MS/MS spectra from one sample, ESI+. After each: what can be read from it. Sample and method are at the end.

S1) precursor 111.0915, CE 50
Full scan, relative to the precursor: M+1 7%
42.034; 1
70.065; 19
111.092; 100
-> Fragments: 70.065 C4H8N+, 42.034 C2H4N+. Ion formula C6H11N2+; adduct and structure open. RT 1060 s.

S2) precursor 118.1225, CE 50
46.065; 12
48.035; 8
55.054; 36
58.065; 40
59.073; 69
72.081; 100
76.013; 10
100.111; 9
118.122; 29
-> Assigned ions: 100.111 C6H14N+, 72.081 C4H10N+, 58.065 C3H8N+, 55.054 C4H7+, 46.065 C2H8N+. Ion formula C6H16NO+; adduct and structure open. Class: Organonitrogen compounds. RT 1061 s.
Ranked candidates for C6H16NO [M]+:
0.10 2-methylcholine, CC(O)C[N+](C)(C)C
0.90 not listed

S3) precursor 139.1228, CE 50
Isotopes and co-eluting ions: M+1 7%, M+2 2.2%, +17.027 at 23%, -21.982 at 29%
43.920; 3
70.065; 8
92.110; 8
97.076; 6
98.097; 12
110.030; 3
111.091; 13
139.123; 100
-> Main product ions: 111.091 C6H11N2+, 98.097 C6H12N+, 97.076 C5H9N2+, 70.065 C4H8N+. Ion formula C8H15N2+; adduct and structure open. RT 1061 s.

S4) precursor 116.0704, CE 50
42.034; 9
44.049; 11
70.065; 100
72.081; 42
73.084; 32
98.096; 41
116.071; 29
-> Assigned ions: 72.081 C4H10N+, 70.065 C4H8N+. Best structure, with high confidence: Proline, O=C(O)C1CCCN1 (C5H9NO2, [M+H]+). Class: Carboxylic acids and derivatives. RT 1062 s.
Ranked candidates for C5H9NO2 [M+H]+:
0.90 Proline, O=C(O)C1CCCN1
0.10 not listed

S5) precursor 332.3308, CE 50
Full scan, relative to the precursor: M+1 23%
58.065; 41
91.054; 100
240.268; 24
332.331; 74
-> Fragments: 240.268 C16H34N+, 91.054 C7H7+, 58.065 C3H8N+. [M]+ of C23H42N: Benzyl-dimethyl-tetradecylammonium, CCCCCCCCCCCCCC[N+](C)(C)Cc1ccccc1, or an isomer much like it. Class: Benzene and substituted derivatives. RT 1062 s.
Ranked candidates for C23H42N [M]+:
0.96 Benzyl-dimethyl-tetradecylammonium, CCCCCCCCCCCCCC[N+](C)(C)Cc1ccccc1
0.04 not listed

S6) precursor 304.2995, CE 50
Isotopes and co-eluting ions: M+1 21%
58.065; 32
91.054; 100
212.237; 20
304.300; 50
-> Main product ions: 212.237 C14H30N+, 91.054 C7H7+, 58.065 C3H8N+. [M]+ of C21H38N: Benzododecinium, CCCCCCCCCCCC[N+](C)(C)Cc1ccccc1, or an isomer much like it. Class: Benzene and substituted derivatives. RT 1062 s.
Ranked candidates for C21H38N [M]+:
0.97 Benzododecinium, CCCCCCCCCCCC[N+](C)(C)Cc1ccccc1
0.03 not listed

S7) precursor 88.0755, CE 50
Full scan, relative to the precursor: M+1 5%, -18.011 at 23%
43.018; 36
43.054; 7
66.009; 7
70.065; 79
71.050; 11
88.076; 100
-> Peaks explained: 71.050 C4H7O+, 70.065 C4H8N+, 43.054 C3H7+, 43.018 C2H3O+. Ion formula C4H10NO+; adduct and structure open. RT 1062 s.

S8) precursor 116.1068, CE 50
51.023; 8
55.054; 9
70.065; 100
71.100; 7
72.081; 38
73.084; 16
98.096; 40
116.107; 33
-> Main product ions: 98.096 C6H12N+, 72.081 C4H10N+, 70.065 C4H8N+, 55.054 C4H7+. Ion formula C6H14NO+; adduct and structure open. RT 1062 s.

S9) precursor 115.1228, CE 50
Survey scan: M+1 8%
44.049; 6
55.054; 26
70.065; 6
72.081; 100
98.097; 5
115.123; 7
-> Fragments: 72.081 C4H10N+, 70.065 C4H8N+, 55.054 C4H7+. Likely formula C6H14N2 ([M+H]+, ion C6H15N2+). RT 1063 s.
Ranked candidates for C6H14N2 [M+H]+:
0.05 2,4,5-trimethylimidazolidine, CC1NC(C)C(C)N1
0.04 2-methyl-1,3-diazepane, CC1NCCCCN1
0.04 N'-ethenylbutane-1,4-diamine, C=CNCCCCN
0.03 2-(aziridin-1-yl)-2-methylpropan-1-amine, CC(C)(CN)N1CC1
0.84 not listed

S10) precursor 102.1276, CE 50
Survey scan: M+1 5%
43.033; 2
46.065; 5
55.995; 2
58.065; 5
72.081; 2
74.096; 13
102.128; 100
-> Main product ions: 74.096 C4H12N+, 72.081 C4H10N+, 58.065 C3H8N+, 46.065 C2H8N+. Ion formula C6H16N+; adduct and structure open. Class: Organonitrogen compounds. RT 1063 s.

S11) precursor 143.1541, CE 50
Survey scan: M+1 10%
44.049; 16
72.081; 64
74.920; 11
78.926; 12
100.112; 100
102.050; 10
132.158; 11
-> Fragments: 100.112 C6H14N+, 72.081 C4H10N+, 44.049 C2H6N+. Ion formula C8H19N2+; adduct and structure open. RT 1063 s.

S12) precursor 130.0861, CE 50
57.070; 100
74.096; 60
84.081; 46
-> Fragments: 84.081 C5H10N+, 74.096 C4H12N+, 57.070 C4H9+. Likely formula C6H11NO2 ([M+H]+, ion C6H12NO2+). RT 1064 s.
Ranked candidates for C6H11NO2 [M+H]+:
0.21 Pipecolic acid, O=C(O)C1CCCCN1
0.03 2-imino-4-methylpentanoic acid, CC(C)CC(=N)C(=O)O
0.76 not listed

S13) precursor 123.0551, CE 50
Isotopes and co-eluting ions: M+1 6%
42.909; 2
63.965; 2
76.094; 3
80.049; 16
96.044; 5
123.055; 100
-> Peaks explained: 96.044 C5H6NO+, 80.049 C5H6N+. Likely formula C6H6N2O ([M+H]+, ion C6H7N2O+). RT 1064 s.
Ranked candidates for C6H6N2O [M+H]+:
0.48 Nicotinamide, NC(=O)c1cccnc1
0.44 Isonicotinamide, NC(=O)c1ccncc1
0.08 not listed

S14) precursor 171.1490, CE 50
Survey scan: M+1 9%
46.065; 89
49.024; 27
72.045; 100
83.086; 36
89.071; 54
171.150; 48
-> Fragments: 89.071 C3H9N2O+, 83.086 C6H11+, 72.045 C3H6NO+, 46.065 C2H8N+. Best structure, with high confidence: 3-Cyclohexyl-1,1-dimethylurea, CN(C)C(=O)NC1CCCCC1 (C9H18N2O, [M+H]+). Class: Organic carbonic acids and derivatives. RT 1064 s.
Ranked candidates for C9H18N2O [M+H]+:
0.91 3-Cyclohexyl-1,1-dimethylurea, CN(C)C(=O)NC1CCCCC1
0.09 not listed

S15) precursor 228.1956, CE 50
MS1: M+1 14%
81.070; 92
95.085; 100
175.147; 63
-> Fragments: 95.085 C7H11+, 81.070 C6H9+. Ion formula C13H26NO2+; adduct and structure open. RT 1064 s.

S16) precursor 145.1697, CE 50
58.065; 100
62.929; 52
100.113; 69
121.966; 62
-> Main product ions: 100.113 C6H14N+, 58.065 C3H8N+. Likely formula C8H20N2 ([M+H]+, ion C8H21N2+). Class: Organonitrogen compounds. RT 1065 s.
Ranked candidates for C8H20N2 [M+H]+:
0.12 1-N,1-N,3-N,3-N-tetramethylbutane-1,3-diamine, CC(CCN(C)C)N(C)C
0.03 1-N,3-N-diethylbutane-1,3-diamine, CCNCCC(C)NCC
0.85 not listed

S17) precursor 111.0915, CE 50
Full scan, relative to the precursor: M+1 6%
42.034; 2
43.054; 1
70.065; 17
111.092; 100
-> Assigned ions: 70.065 C4H8N+, 43.054 C3H7+, 42.034 C2H4N+. Ion formula C6H11N2+; adduct and structure open. RT 1065 s.

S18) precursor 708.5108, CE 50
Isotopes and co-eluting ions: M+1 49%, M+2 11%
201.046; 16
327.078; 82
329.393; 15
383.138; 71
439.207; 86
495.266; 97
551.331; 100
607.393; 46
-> Not annotated. RT 1065 s.

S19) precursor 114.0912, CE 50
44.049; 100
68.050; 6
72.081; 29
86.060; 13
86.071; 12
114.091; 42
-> Fragments: 86.060 C4H8NO+, 72.081 C4H10N+, 44.049 C2H6N+. Ion formula C6H12NO+; adduct and structure open. RT 1065 s.

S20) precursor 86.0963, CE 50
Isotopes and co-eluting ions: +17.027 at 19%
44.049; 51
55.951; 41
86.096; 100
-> Ion formula C5H12N+; adduct and structure open. RT 1066 s.

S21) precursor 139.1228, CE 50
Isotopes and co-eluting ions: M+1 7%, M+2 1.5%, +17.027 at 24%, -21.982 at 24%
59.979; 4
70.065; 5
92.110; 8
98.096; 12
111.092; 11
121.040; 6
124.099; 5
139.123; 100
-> Main product ions: 111.092 C6H11N2+, 98.096 C6H12N+, 70.065 C4H8N+. Ion formula C8H15N2+; adduct and structure open. RT 1066 s.

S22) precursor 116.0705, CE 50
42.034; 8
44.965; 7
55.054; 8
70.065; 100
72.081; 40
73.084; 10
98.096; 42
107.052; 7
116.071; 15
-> Main product ions: 72.081 C4H10N+, 70.065 C4H8N+. Best structure, with high confidence: Proline, O=C(O)C1CCCN1 (C5H9NO2, [M+H]+). Class: Carboxylic acids and derivatives. RT 1066 s.
Ranked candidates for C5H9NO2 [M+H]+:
0.91 Proline, O=C(O)C1CCCN1
0.09 not listed

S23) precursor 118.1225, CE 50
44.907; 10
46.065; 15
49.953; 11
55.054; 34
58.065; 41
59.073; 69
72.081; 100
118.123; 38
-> Fragment formulas: 72.081 C4H10N+, 58.065 C3H8N+, 55.054 C4H7+, 46.065 C2H8N+. Ion formula C6H16NO+; adduct and structure open. Class: Organonitrogen compounds. RT 1067 s.
Ranked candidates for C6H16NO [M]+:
0.10 2-methylcholine, CC(O)C[N+](C)(C)C
0.90 not listed

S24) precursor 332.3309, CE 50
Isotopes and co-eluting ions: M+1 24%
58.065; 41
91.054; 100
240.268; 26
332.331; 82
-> Fragment formulas: 91.054 C7H7+, 58.065 C3H8N+. [M]+ of C23H42N: Benzyl-dimethyl-tetradecylammonium, CCCCCCCCCCCCCC[N+](C)(C)Cc1ccccc1, or an isomer much like it. Class: Benzene and substituted derivatives. RT 1067 s.
Ranked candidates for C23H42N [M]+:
0.96 Benzyl-dimethyl-tetradecylammonium, CCCCCCCCCCCCCC[N+](C)(C)Cc1ccccc1
0.04 not listed

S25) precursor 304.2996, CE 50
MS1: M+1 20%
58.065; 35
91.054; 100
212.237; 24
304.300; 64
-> Fragment formulas: 212.237 C14H30N+, 91.054 C7H7+, 58.065 C3H8N+. [M]+ of C21H38N: Benzododecinium, CCCCCCCCCCCC[N+](C)(C)Cc1ccccc1, or an isomer much like it. Class: Benzene and substituted derivatives. RT 1067 s.
Ranked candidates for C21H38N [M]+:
0.97 Benzododecinium, CCCCCCCCCCCC[N+](C)(C)Cc1ccccc1
0.03 not listed

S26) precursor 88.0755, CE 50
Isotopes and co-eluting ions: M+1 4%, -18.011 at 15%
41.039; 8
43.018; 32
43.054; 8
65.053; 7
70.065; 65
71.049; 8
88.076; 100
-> Peaks explained: 71.049 C4H7O+, 70.065 C4H8N+, 43.018 C2H3O+. Ion formula C4H10NO+; adduct and structure open. RT 1067 s.

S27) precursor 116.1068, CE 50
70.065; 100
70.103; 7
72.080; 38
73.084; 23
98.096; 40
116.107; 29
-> Fragment formulas: 98.096 C6H12N+, 70.065 C4H8N+. Ion formula C6H14NO+; adduct and structure open. RT 1067 s.

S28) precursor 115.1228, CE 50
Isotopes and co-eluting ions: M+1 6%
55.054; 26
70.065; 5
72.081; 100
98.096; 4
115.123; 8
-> Fragment formulas: 72.081 C4H10N+, 70.065 C4H8N+, 55.054 C4H7+. Likely formula C6H14N2 ([M+H]+, ion C6H15N2+). RT 1068 s.
Ranked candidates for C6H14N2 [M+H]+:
0.05 2,4,5-trimethylimidazolidine, CC1NC(C)C(C)N1
0.04 2-methyl-1,3-diazepane, CC1NCCCCN1
0.04 N'-ethenylbutane-1,4-diamine, C=CNCCCCN
0.03 2-(aziridin-1-yl)-2-methylpropan-1-amine, CC(C)(CN)N1CC1
0.84 not listed

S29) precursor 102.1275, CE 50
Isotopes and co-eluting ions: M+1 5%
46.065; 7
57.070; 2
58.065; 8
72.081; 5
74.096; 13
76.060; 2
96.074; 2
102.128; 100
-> Fragments: 74.096 C4H12N+, 58.065 C3H8N+. Ion formula C6H16N+; adduct and structure open. Class: Organonitrogen compounds. RT 1068 s.

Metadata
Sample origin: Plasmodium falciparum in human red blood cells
MS platform: Thermo Orbitrap Exploris 240
Treatment: vehicle (DMSO)
Material: red blood cells
Time: 8 h
Strain: PfD7-GFP
Health: infected
Sample: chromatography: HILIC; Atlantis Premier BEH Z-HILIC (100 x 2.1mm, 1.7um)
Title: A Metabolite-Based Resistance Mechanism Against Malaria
